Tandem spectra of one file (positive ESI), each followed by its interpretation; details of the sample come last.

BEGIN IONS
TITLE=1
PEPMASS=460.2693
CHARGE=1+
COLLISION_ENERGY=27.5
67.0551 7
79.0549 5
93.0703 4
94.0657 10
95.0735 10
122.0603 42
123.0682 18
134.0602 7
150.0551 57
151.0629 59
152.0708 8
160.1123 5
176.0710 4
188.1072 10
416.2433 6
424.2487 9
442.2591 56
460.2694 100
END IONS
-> The ion is C26H38NO6+.
Peak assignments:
m/z 460.2694 C26H38NO6+ (precursor)
m/z 442.2591 C26H36NO5+ loss of H2O
m/z 424.2487 C26H34NO4+ loss of 2 H2O
m/z 416.2433 C24H34NO5+ loss of C2H4O
m/z 188.1072 C12H14NO+
m/z 176.0710 C10H10NO2+
m/z 160.1123 C11H14N+
m/z 152.0708 C8H10NO2+
m/z 151.0629 C8H9NO2+•
m/z 150.0551 C8H8NO2+
m/z 134.0602 C8H8NO+
m/z 123.0682 C7H9NO+•
m/z 122.0603 C7H8NO+
m/z 94.0657 C6H8N+
m/z 93.0703 C7H9+
m/z 79.0549 C6H7+
m/z 67.0551 C5H7+

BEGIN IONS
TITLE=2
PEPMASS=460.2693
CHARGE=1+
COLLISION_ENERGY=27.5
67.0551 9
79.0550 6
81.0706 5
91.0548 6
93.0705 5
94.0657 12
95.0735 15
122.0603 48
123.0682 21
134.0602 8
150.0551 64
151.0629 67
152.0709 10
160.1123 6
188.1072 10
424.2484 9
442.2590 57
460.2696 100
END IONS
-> The ion is C26H38NO6+.
Peak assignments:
m/z 460.2696 C26H38NO6+ (precursor)
m/z 442.2590 C26H36NO5+ loss of H2O
m/z 424.2484 C26H34NO4+ loss of 2 H2O
m/z 188.1072 C12H14NO+
m/z 160.1123 C11H14N+
m/z 152.0709 C8H10NO2+
m/z 151.0629 C8H9NO2+•
m/z 150.0551 C8H8NO2+
m/z 134.0602 C8H8NO+
m/z 123.0682 C7H9NO+•
m/z 122.0603 C7H8NO+
m/z 94.0657 C6H8N+
m/z 93.0705 C7H9+
m/z 91.0548 C7H7+
m/z 81.0706 C6H9+
m/z 79.0550 C6H7+
m/z 67.0551 C5H7+

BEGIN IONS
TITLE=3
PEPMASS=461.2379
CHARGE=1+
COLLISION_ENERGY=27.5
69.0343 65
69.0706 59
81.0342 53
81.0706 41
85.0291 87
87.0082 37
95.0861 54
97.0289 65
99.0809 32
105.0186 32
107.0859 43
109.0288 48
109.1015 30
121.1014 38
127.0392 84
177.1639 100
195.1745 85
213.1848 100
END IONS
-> The ion is C22H37O10+.
Peak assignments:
m/z 213.1848 C13H25O2+
m/z 195.1745 C13H23O+
m/z 177.1639 C13H21+
m/z 127.0392 C6H7O3+
m/z 121.1014 C9H13+
m/z 109.1015 C8H13+
m/z 109.0288 C6H5O2+
m/z 107.0859 C8H11+
m/z 105.0186 C3H5O4+
m/z 99.0809 C6H11O+
m/z 97.0289 C5H5O2+
m/z 95.0861 C7H11+
m/z 87.0082 C3H3O3+
m/z 85.0291 C4H5O2+
m/z 81.0706 C6H9+
m/z 81.0342 C5H5O+
m/z 69.0706 C5H9+
m/z 69.0343 C4H5O+

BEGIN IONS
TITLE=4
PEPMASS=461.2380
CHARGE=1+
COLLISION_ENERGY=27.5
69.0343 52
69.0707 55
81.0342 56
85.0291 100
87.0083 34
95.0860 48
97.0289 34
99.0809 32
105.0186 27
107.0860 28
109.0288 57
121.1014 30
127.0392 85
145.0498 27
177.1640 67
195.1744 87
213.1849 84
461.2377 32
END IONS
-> The ion is C22H37O10+.
Peak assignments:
m/z 461.2377 C22H37O10+ (precursor)
m/z 213.1849 C13H25O2+
m/z 195.1744 C13H23O+
m/z 177.1640 C13H21+
m/z 145.0498 C6H9O4+
m/z 127.0392 C6H7O3+
m/z 121.1014 C9H13+
m/z 109.0288 C6H5O2+
m/z 107.0860 C8H11+
m/z 105.0186 C3H5O4+
m/z 99.0809 C6H11O+
m/z 97.0289 C5H5O2+
m/z 95.0860 C7H11+
m/z 87.0083 C3H3O3+
m/z 85.0291 C4H5O2+
m/z 81.0342 C5H5O+
m/z 69.0707 C5H9+
m/z 69.0343 C4H5O+

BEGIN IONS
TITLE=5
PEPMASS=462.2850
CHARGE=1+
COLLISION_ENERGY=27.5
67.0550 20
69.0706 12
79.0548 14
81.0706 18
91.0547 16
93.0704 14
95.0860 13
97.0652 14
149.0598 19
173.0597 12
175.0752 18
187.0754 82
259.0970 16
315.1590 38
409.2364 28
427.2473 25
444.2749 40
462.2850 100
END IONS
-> The ion is C26H40NO6+.
Peak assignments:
m/z 462.2850 C26H40NO6+ (precursor)
m/z 444.2749 C26H38NO5+ loss of H2O
m/z 315.1590 C19H23O4+
m/z 259.0970 C15H15O4+
m/z 187.0754 C12H11O2+
m/z 175.0752 C11H11O2+
m/z 173.0597 C11H9O2+
m/z 149.0598 C9H9O2+
m/z 97.0652 C6H9O+
m/z 95.0860 C7H11+
m/z 93.0704 C7H9+
m/z 91.0547 C7H7+
m/z 81.0706 C6H9+
m/z 79.0548 C6H7+
m/z 69.0706 C5H9+
m/z 67.0550 C5H7+

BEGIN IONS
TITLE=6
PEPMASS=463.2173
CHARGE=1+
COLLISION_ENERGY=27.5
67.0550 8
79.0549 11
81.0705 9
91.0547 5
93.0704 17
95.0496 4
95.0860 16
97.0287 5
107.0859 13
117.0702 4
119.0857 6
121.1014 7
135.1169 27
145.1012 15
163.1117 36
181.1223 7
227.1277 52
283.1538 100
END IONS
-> Likely formula C21H34O11 ([M+H]+, ion C21H35O11+).
Peak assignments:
m/z 283.1538 C15H23O5+
m/z 227.1277 C12H19O4+
m/z 181.1223 C11H17O2+
m/z 163.1117 C11H15O+
m/z 145.1012 C11H13+
m/z 135.1169 C10H15+
m/z 121.1014 C9H13+
m/z 119.0857 C9H11+
m/z 117.0702 C9H9+
m/z 107.0859 C8H11+
m/z 97.0287 C5H5O2+
m/z 95.0860 C7H11+
m/z 95.0496 C6H7O+
m/z 93.0704 C7H9+
m/z 91.0547 C7H7+
m/z 81.0705 C6H9+
m/z 79.0549 C6H7+
m/z 67.0550 C5H7+

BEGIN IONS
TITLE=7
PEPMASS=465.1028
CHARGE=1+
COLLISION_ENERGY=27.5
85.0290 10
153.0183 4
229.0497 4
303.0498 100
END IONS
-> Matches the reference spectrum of Hyperoside. Formula C21H20O12, ion [M+H]+, structure O=c1c(OC2OC(CO)C(O)C(O)C2O)c(-c2ccc(O)c(O)c2)oc2cc(O)cc(O)c12. The isomer Isoquercitroside (O=c1c(OC2OC(C(O)CO)C(O)C2O)c(-c2ccc(O)c(O)c2)oc2cc(O)cc(O)c12) fits about as well. Compound class: Phenylpropanoids and polyketides / Flavonoids.
Peak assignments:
m/z 303.0498 C15H11O7+
m/z 229.0497 C13H9O4+
m/z 153.0183 C7H5O4+
m/z 85.0290 C4H5O2+

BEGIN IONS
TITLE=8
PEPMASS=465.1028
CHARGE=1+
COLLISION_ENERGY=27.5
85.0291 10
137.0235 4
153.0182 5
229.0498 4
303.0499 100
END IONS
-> C21H20O12, seen as [M+H]+. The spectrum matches Hyperoside, O=c1c(OC2OC(CO)C(O)C(O)C2O)c(-c2ccc(O)c(O)c2)oc2cc(O)cc(O)c12 (MSI level 2). Alternative with the same formula: Isoquercitroside (O=c1c(OC2OC(C(O)CO)C(O)C2O)c(-c2ccc(O)c(O)c2)oc2cc(O)cc(O)c12). (Flavonoids).
Peak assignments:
m/z 303.0499 C15H11O7+
m/z 229.0498 C13H9O4+
m/z 153.0182 C7H5O4+
m/z 137.0235 C7H5O3+
m/z 85.0291 C4H5O2+

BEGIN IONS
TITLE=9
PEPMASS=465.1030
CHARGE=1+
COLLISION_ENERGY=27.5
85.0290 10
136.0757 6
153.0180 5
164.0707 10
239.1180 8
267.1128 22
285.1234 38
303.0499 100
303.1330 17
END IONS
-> The ion is C21H21O12+. Likely class: Flavonoids.
Peak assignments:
m/z 303.0499 C15H11O7+
m/z 153.0180 C7H5O4+
m/z 85.0290 C4H5O2+

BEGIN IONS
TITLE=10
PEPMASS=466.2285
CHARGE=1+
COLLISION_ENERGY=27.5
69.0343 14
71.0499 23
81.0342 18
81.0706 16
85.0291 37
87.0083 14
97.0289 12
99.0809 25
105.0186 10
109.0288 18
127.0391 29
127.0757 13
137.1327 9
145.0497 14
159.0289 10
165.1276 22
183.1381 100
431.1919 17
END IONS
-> Likely formula C20H32O11 ([M+NH4]+, ion C20H36NO11+).
Peak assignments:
m/z 431.1919 C20H31O10+ loss of H2O + NH3
m/z 183.1381 C11H19O2+
m/z 165.1276 C11H17O+
m/z 159.0289 C6H7O5+
m/z 145.0497 C6H9O4+
m/z 137.1327 C10H17+
m/z 127.0757 C7H11O2+
m/z 127.0391 C6H7O3+
m/z 109.0288 C6H5O2+
m/z 105.0186 C3H5O4+
m/z 99.0809 C6H11O+
m/z 97.0289 C5H5O2+
m/z 87.0083 C3H3O3+
m/z 85.0291 C4H5O2+
m/z 81.0706 C6H9+
m/z 81.0342 C5H5O+
m/z 71.0499 C4H7O+
m/z 69.0343 C4H5O+

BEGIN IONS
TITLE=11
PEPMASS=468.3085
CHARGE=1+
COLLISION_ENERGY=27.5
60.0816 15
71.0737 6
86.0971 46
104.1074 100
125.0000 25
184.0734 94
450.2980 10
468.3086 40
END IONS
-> Lipid: LPC 14:0 (C22H46NO7P, [M+H]+).
Peak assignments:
m/z 468.3086 C22H47NO7P+ (precursor)
m/z 450.2980 C22H45NO6P+ loss of H2O
m/z 184.0734 C5H15NO4P+
m/z 125.0000 C2H6O4P+
m/z 104.1074 C5H14NO+
m/z 86.0971 C5H12N+
m/z 60.0816 C3H10N+

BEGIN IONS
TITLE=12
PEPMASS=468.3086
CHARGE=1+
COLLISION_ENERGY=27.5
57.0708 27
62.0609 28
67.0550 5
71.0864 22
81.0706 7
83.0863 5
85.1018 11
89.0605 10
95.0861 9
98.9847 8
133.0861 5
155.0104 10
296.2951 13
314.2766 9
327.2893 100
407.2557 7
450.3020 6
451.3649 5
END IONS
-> [M+H]+ of LPE 17:0, C22H46NO7P (rule-based lipid annotation).
Peak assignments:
m/z 407.2557 C20H40O6P+ loss of C2H7NO
m/z 327.2893 C20H39O3+
m/z 296.2951 C19H38NO+
m/z 155.0104 C3H8O5P+
m/z 133.0861 C6H13O3+
m/z 98.9847 H4O4P+
m/z 95.0861 C7H11+
m/z 89.0605 C4H9O2+
m/z 85.1018 C6H13+
m/z 83.0863 C6H11+
m/z 81.0706 C6H9+
m/z 71.0864 C5H11+
m/z 67.0550 C5H7+
m/z 62.0609 C2H8NO+
m/z 57.0708 C4H9+

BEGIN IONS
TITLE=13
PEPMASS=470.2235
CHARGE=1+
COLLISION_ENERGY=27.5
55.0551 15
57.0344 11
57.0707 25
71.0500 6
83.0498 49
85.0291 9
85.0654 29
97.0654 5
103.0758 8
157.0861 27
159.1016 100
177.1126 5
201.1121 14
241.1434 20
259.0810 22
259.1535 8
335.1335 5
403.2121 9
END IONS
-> Likely formula C19H32O12 ([M+NH4]+, ion C19H36NO12+).
Peak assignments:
m/z 335.1335 C14H23O9+
m/z 241.1434 C13H21O4+
m/z 201.1121 C10H17O4+
m/z 177.1126 C8H17O4+
m/z 159.1016 C8H15O3+
m/z 157.0861 C8H13O3+
m/z 103.0758 C5H11O2+
m/z 97.0654 C6H9O+
m/z 85.0654 C5H9O+
m/z 85.0291 C4H5O2+
m/z 83.0498 C5H7O+
m/z 71.0500 C4H7O+
m/z 57.0707 C4H9+
m/z 57.0344 C3H5O+
m/z 55.0551 C4H7+

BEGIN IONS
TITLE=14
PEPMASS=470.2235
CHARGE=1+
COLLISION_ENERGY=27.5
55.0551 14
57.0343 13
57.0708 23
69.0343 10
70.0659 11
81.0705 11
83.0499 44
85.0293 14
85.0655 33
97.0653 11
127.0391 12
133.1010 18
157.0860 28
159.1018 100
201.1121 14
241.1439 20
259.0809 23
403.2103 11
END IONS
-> Likely formula C19H32O12 ([M+NH4]+, ion C19H36NO12+).
Peak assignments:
m/z 241.1439 C13H21O4+
m/z 201.1121 C10H17O4+
m/z 159.1018 C8H15O3+
m/z 157.0860 C8H13O3+
m/z 133.1010 C10H13+
m/z 127.0391 C6H7O3+
m/z 97.0653 C6H9O+
m/z 85.0655 C5H9O+
m/z 85.0293 C4H5O2+
m/z 83.0499 C5H7O+
m/z 81.0705 C6H9+
m/z 69.0343 C4H5O+
m/z 57.0708 C4H9+
m/z 57.0343 C3H5O+
m/z 55.0551 C4H7+

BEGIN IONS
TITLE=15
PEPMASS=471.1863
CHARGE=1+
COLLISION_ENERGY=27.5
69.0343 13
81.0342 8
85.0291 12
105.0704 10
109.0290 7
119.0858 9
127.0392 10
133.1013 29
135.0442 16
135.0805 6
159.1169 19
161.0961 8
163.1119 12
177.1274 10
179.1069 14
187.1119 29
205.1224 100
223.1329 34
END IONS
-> The ion is C22H31O11+.
Peak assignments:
m/z 223.1329 C13H19O3+
m/z 205.1224 C13H17O2+
m/z 187.1119 C13H15O+
m/z 179.1069 C11H15O2+
m/z 177.1274 C12H17O+
m/z 163.1119 C11H15O+
m/z 161.0961 C11H13O+
m/z 159.1169 C12H15+
m/z 135.0805 C9H11O+
m/z 135.0442 C8H7O2+
m/z 133.1013 C10H13+
m/z 127.0392 C6H7O3+
m/z 119.0858 C9H11+
m/z 109.0290 C6H5O2+
m/z 105.0704 C8H9+
m/z 85.0291 C4H5O2+
m/z 81.0342 C5H5O+
m/z 69.0343 C4H5O+

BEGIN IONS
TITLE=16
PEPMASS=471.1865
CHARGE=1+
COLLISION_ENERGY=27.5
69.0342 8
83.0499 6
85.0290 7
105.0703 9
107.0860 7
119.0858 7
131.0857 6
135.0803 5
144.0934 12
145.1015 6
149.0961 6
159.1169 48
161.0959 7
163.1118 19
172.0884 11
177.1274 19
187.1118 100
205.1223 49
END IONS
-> The ion is C22H31O11+.
Peak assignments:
m/z 205.1223 C13H17O2+
m/z 187.1118 C13H15O+
m/z 177.1274 C12H17O+
m/z 172.0884 C12H12O+•
m/z 163.1118 C11H15O+
m/z 161.0959 C11H13O+
m/z 159.1169 C12H15+
m/z 149.0961 C10H13O+
m/z 145.1015 C11H13+
m/z 144.0934 C11H12+•
m/z 135.0803 C9H11O+
m/z 131.0857 C10H11+
m/z 119.0858 C9H11+
m/z 107.0860 C8H11+
m/z 105.0703 C8H9+
m/z 85.0290 C4H5O2+
m/z 83.0499 C5H7O+
m/z 69.0342 C4H5O+

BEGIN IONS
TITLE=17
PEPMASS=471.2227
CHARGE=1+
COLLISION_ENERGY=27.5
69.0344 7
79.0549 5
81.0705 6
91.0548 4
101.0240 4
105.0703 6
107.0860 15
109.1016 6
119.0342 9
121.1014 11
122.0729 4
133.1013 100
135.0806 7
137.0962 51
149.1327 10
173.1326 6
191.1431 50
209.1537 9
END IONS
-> The ion is C23H35O10+.
Peak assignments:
m/z 209.1537 C13H21O2+
m/z 191.1431 C13H19O+
m/z 173.1326 C13H17+
m/z 149.1327 C11H17+
m/z 137.0962 C9H13O+
m/z 135.0806 C9H11O+
m/z 133.1013 C10H13+
m/z 121.1014 C9H13+
m/z 119.0342 C4H7O4+
m/z 109.1016 C8H13+
m/z 107.0860 C8H11+
m/z 105.0703 C8H9+
m/z 101.0240 C4H5O3+
m/z 91.0548 C7H7+
m/z 81.0705 C6H9+
m/z 79.0549 C6H7+
m/z 69.0344 C4H5O+

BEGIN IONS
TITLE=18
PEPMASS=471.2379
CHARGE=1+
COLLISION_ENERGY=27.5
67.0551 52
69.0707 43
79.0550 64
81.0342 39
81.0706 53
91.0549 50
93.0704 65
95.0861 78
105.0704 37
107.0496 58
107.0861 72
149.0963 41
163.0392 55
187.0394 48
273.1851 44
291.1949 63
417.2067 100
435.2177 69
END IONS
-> The ion is C27H35O7+.
Peak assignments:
m/z 435.2177 C27H31O5+ loss of 2 H2O
m/z 417.2067 C27H29O4+ loss of 3 H2O
m/z 273.1851 C18H25O2+
m/z 187.0394 C11H7O3+
m/z 163.0392 C9H7O3+
m/z 149.0963 C10H13O+
m/z 107.0861 C8H11+
m/z 107.0496 C7H7O+
m/z 105.0704 C8H9+
m/z 95.0861 C7H11+
m/z 93.0704 C7H9+
m/z 91.0549 C7H7+
m/z 81.0706 C6H9+
m/z 81.0342 C5H5O+
m/z 79.0550 C6H7+
m/z 69.0707 C5H9+
m/z 67.0551 C5H7+

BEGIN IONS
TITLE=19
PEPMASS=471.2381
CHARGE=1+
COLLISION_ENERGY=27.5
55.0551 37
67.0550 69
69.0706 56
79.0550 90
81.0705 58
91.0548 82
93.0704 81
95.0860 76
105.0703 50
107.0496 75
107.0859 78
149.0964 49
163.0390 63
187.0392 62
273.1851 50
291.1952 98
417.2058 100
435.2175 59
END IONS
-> Best ion formula, uncertain: C27H35O7+.
Peak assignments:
m/z 435.2175 C27H31O5+ loss of 2 H2O
m/z 417.2058 C27H29O4+ loss of 3 H2O
m/z 291.1952 C18H27O3+
m/z 273.1851 C18H25O2+
m/z 187.0392 C11H7O3+
m/z 163.0390 C9H7O3+
m/z 149.0964 C10H13O+
m/z 107.0859 C8H11+
m/z 107.0496 C7H7O+
m/z 105.0703 C8H9+
m/z 95.0860 C7H11+
m/z 93.0704 C7H9+
m/z 91.0548 C7H7+
m/z 81.0705 C6H9+
m/z 79.0550 C6H7+
m/z 69.0706 C5H9+
m/z 67.0550 C5H7+
m/z 55.0551 C4H7+

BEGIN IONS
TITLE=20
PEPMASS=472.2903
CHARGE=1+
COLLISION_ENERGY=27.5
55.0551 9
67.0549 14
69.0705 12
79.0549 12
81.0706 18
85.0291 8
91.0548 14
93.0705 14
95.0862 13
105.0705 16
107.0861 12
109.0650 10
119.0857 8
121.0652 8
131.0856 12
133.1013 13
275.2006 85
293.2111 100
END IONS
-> Likely formula C24H38O8 ([M+NH4]+, ion C24H42NO8+).
Peak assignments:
m/z 293.2111 C18H29O3+
m/z 275.2006 C18H27O2+
m/z 133.1013 C10H13+
m/z 131.0856 C10H11+
m/z 121.0652 C8H9O+
m/z 119.0857 C9H11+
m/z 109.0650 C7H9O+
m/z 107.0861 C8H11+
m/z 105.0705 C8H9+
m/z 95.0862 C7H11+
m/z 93.0705 C7H9+
m/z 91.0548 C7H7+
m/z 85.0291 C4H5O2+
m/z 81.0706 C6H9+
m/z 79.0549 C6H7+
m/z 69.0705 C5H9+
m/z 67.0549 C5H7+
m/z 55.0551 C4H7+

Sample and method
Study organism: Musa balbisiana
Mass spectrometer: Q Exactive
Dataset: Reference metabolome of Musa balbisiana, several tissues, redundant spectra removed
